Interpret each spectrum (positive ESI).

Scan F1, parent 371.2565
353.2452 52 C24H33O2+ (loss of H2O)
335.2370 36 C24H31O+ (loss of 2 H2O)
261.1864 96 C17H25O2+ (loss of C7H10O)
243.1753 60 C17H23O+ (loss of C7H12O2)
229.1583 100 C16H21O+ (loss of C8H14O2)
225.1618 64 C17H21+ (loss of C7H14O3)
213.1621 38 C16H21+ (loss of C8H14O3)
211.1463 57 C16H19+ (loss of C8H16O3)
199.1441 39
197.1314 36 C15H17+ (loss of C9H18O3)
185.1325 36 C14H17+ (loss of C10H18O3)
183.1158 37 C14H15+ (loss of C10H20O3)
171.1168 42 C13H15+
161.1338 51 C12H17+
147.1165 42 C11H15+
133.1006 84 C10H13+
123.0778 39
121.1025 33 C9H13+
119.0855 56 C9H11+
107.0849 51 C8H11+
105.0702 35 C8H9+
95.0882 44
Annotation?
Composition C24H35O3+; not identified further. Likely class: Steroids and steroid derivatives. Confidence 1.00. It comes off at 285 s.
Ranked candidates for C24H38O5 [M+H-2H2O]+: 3-Dehydrocholic acid, CC(CCC(=O)O)C1CCC2C3C(O)CC4CC(=O)CCC4(C)C3CC(O)C12C, p=0.08 | CC(CCC(=O)O)C1CCC2C3CCC4CC(O)CC(=O)C4(C)C3CC(O)C12C, p=0.07 | other, p=0.85

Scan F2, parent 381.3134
381.3120 100
297.2221 42 C21H29O+ (loss of C6H12)
271.2410 39 C20H31+ (loss of C7H10O)
243.1731 73 C17H23O+ (loss of C10H18)
229.1593 59 C16H21O+ (loss of C11H20)
213.1641 35 C16H21+ (loss of C11H20O)
203.1782 43 C15H23+ (loss of C12H18O)
201.1633 36 C15H21+ (loss of C12H20O)
199.1468 46 C15H19+ (loss of C12H22O)
187.1480 49 C14H19+ (loss of C13H22O)
185.1326 45 C14H17+ (loss of C13H24O)
173.1312 69 C13H17+
163.1496 36 C12H19+
161.1337 40 C12H17+
159.1173 66 C12H15+
147.1172 43 C11H15+
145.1016 43 C11H13+
135.1160 46 C10H15+
133.1014 87 C10H13+
119.0853 44 C9H11+
109.1028 43 C8H13+
107.0861 47 C8H11+
Annotation?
Composition C27H41O+; not identified further. Likely class: Steroids and steroid derivatives. Confidence 0.95. It comes off at 306 s.

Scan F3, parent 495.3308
459.3026 8
442.3031 35
441.2972 100 C28H41O4+ (loss of 3 H2O)
355.2622 20
338.2555 16
337.2515 61
320.2408 10
319.2404 37
227.1785 16 C17H23+
227.1427 21 C16H19O+
225.1632 9 C17H21+
223.1451 9
213.1627 30 C16H21+
211.1491 13 C16H19+
209.1322 16 C16H17+
201.1631 9 C15H21+
199.1481 15 C15H19+
185.1341 8 C14H17+
171.1160 9 C13H15+
159.1166 10 C12H15+
147.1150 8 C11H15+
145.1019 10 C11H13+
Identity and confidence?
Composition C28H47O7+; not identified further. Likely class: Steroids and steroid derivatives. Confidence 0.99. It comes off at 323 s.

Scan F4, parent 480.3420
480.3438 39 C24H51NO6P+ precursor
411.3196 1
339.2932 1
339.2597 1
308.2972 1
241.1045 3
240.0987 24 C8H19NO5P+
199.1493 1
185.0755 4
184.0723 100 C5H15NO4P+
182.0275 2
181.0256 29 C5H10O5P+
166.0597 2
159.1154 2
145.1025 1
143.0091 1
126.0023 1
124.9998 35 C2H6O4P+
105.1082 2
104.1076 53 C5H14NO+
98.9844 2
Best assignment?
Ion C24H51NO6P+, likely [M+H]+ of C24H50NO6P; structure open. Likely class: Glycerophospholipids. Confidence 0.99. It comes off at 366 s.

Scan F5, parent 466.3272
423.2865 21 C21H44O6P+ (loss of C2H5N)
411.3251 7 C21H48O5P+ (loss of C2HNO)
393.3798 15
328.2905 21
327.2867 100 C20H39O3+ (loss of C3H10NO3P)
325.3096 10 C21H41O2+ (loss of C2H8NO4P)
322.3080 21 C21H40NO+ (loss of C2H9O5P)
307.3003 9 C21H39O+ (loss of C2H10NO5P)
297.3239 8
296.3265 50
296.2932 35 C19H38NO+ (loss of C4H11O5P)
292.2883 8
173.0214 69
165.0612 8
155.0094 45 C3H8O5P+
149.1314 9 C11H17+
142.0263 19 C2H9NO4P+
124.0170 8
112.1148 9
109.1025 10 C8H13+
98.9847 85 H4O4P+
97.1019 25 C7H13+
What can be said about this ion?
Composition C23H49NO6P+; not identified further. Confidence 0.97. It comes off at 367 s.

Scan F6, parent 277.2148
277.2152 100 C18H29O2+ precursor
177.1279 10 C12H17O+ (loss of C6H12O)
171.1197 9
165.1268 18 C11H17O+ (loss of C7H12O)
161.1349 12
151.1110 15 C10H15O+ (loss of C8H14O)
149.0251 14
147.1185 24
143.0868 9 C11H11+ (loss of C7H18O2)
135.1156 16 C10H15+ (loss of C8H14O2)
133.1017 25 C10H13+ (loss of C8H16O2)
131.0856 9 C10H11+ (loss of C8H18O2)
129.0688 9 C10H9+ (loss of C8H20O2)
121.1017 14 C9H13+ (loss of C9H16O2)
121.0649 8 C8H9O+ (loss of C10H20O)
119.0851 23 C9H11+ (loss of C9H18O2)
109.0646 13 C7H9O+ (loss of C11H20O)
107.0853 34 C8H11+ (loss of C10H18O2)
107.0523 9
105.0702 32 C8H9+ (loss of C10H20O2)
95.0834 13
95.0492 17 C6H7O+ (loss of C12H22O)
What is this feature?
Composition C18H29O2+; not identified further. Confidence 1.00. It comes off at 379 s.

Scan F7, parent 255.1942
205.1510 19
187.1462 14 C14H19+ (loss of CH8O3)
181.1580 12 C12H21O+ (loss of C3H6O2)
164.1508 13
163.1474 100 C12H19+ (loss of C3H8O3)
161.1295 12
145.1016 29
143.0708 10 C7H11O3+ (loss of C8H16)
135.1177 20 C10H15+ (loss of C5H12O3)
135.0815 31 C9H11O+ (loss of C6H16O2)
131.0834 14
123.0794 9 C8H11O+ (loss of C7H16O2)
121.0984 87
121.0629 18 C8H9O+ (loss of C7H18O2)
117.0722 12
111.0821 9
111.0421 14
109.1023 8 C8H13+ (loss of C7H14O3)
107.0862 93 C8H11+ (loss of C7H16O3)
105.0670 22
97.0622 9
95.0854 34 C7H11+ (loss of C8H16O3)
Which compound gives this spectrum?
Composition C15H27O3+; not identified further. Confidence 0.91. It comes off at 387 s.

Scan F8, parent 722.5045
722.5104 17 C37H72NO12+ precursor
705.4833 12 C37H69O12+ (loss of NH3)
395.2731 12 C30H35+
371.2897 13
335.2571 15 C21H35O3+
320.2220 13
319.2212 71
292.2306 24
291.2299 100 C19H31O2+
279.2271 16
273.2196 14 C19H29O+
248.2054 17
247.2041 95 C17H27O+
209.1137 17
191.1077 14 C12H15O2+
184.0728 13
177.1147 38
165.0898 26 C10H13O2+
147.0813 18 C10H11O+
133.0856 79 C6H13O3+
131.0710 11 C6H11O3+
121.0630 17 C8H9O+
Best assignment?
Composition C37H72NO12+; not identified further. Confidence 0.97. It comes off at 389 s.

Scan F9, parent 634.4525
617.4189 11 C33H61O10+ (loss of NH3)
351.2530 21
341.2065 45
335.2224 11 C20H31O4+
332.2231 11
332.2067 10 C16H30NO6+
331.2216 23
319.2174 17
292.2328 18
291.2304 84 C19H31O2+
273.2206 12 C19H29O+
248.2105 24
247.2042 100 C17H27O+
221.1419 12
209.1147 28 C12H17O3+
191.1059 12 C12H15O2+
177.1078 25
165.0910 31 C10H13O2+
163.1123 10 C11H15O+
147.0800 23 C10H11O+
133.0856 33 C6H13O3+
121.0626 22
Annotation?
Composition C33H64NO10+; not identified further. Likely class: Phenol ethers. Confidence 1.00. It comes off at 391 s.

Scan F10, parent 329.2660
312.2663 8
311.2527 18
238.2197 12
237.2200 42 C16H29O+ (loss of C3H8O3)
220.2140 10
219.2106 70 C16H27+ (loss of C3H10O4)
163.1469 15 C12H19+ (loss of C7H18O4)
149.1311 34 C11H17+ (loss of C8H20O4)
139.1121 8 C9H15O+ (loss of C10H22O3)
137.1308 23 C10H17+ (loss of C9H20O4)
136.1210 8
135.1156 82 C10H15+ (loss of C9H22O4)
125.0949 10 C8H13O+
123.1184 23 C9H15+
121.1012 100 C9H13+
111.0799 10 C7H11O+
109.1003 21 C8H13+
108.0876 8
107.0844 44 C8H11+
97.1005 15 C7H13+
97.0675 15
95.0854 49 C7H11+
Best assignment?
Ion C19H37O4+, likely [M+H]+ of C19H36O4; structure open. Likely class: Glycerolipids. Confidence 0.96. It comes off at 402 s.

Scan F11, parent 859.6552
800.5333 1
799.5310 2
676.5467 1
675.5311 2
453.3096 2
452.3121 7
431.3347 4
431.3176 4 C27H43O4+
430.3298 15 C27H44NO3+
430.2591 1
385.3274 1
384.3225 2
265.2489 1
184.0744 5 C12H10NO+
167.0911 11
166.0858 100 C9H12NO2+
149.0598 1
146.9809 3
121.0842 4
120.0809 32 C8H10N+
What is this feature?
Composition C54H87N2O6+; not identified further. Likely class: Carboxylic acids and derivatives. Confidence 0.98. It comes off at 457 s.

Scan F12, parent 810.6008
810.5992 4 C46H85NO8P+ precursor
808.5804 10
808.4573 1
751.5221 1
750.5137 5
749.5095 7
627.5284 4
626.5192 6
625.5148 12
605.5411 1
604.5362 3
603.5336 6 C39H71O4+
465.2385 1
185.0742 5
184.0726 100 C5H15NO4P+
164.9939 1
146.9815 20
124.9994 1
Identity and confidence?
Ion C46H85NO8P+, likely [M+H]+ of C46H84NO8P; structure open. Likely class: Glycerophospholipids. Confidence 0.94. It comes off at 465 s.

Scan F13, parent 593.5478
591.4581 28
335.2158 12
297.2725 31
266.2549 18
265.2480 71
248.2433 27
247.2396 100 C18H31+
195.1734 17 C13H23O+
191.1792 24 C14H23+
177.1622 16 C13H21+
163.1476 35 C12H19+
153.1264 12 C10H17O+
151.1477 13 C11H19+
149.1322 52 C11H17+
139.1118 17 C9H15O+
135.1171 46 C10H15+
125.0999 13
121.1020 34 C9H13+
111.0801 12 C7H11O+
109.1005 14 C8H13+
97.1023 24 C7H13+
95.0861 11 C7H11+
Identity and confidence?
Composition C38H73O4+; not identified further. Likely class: Fatty Acyls. Confidence 1.00. It comes off at 506 s.

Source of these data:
Source given for the study: animalia
Mass spectrometer: maXis
Preparation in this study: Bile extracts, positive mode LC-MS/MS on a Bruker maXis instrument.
Material: bile
Method: positive mode LC-MS/MS, maXis
Project: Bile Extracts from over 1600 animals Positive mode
Keywords: Bile Acids, Animals, Bile Salts
Repository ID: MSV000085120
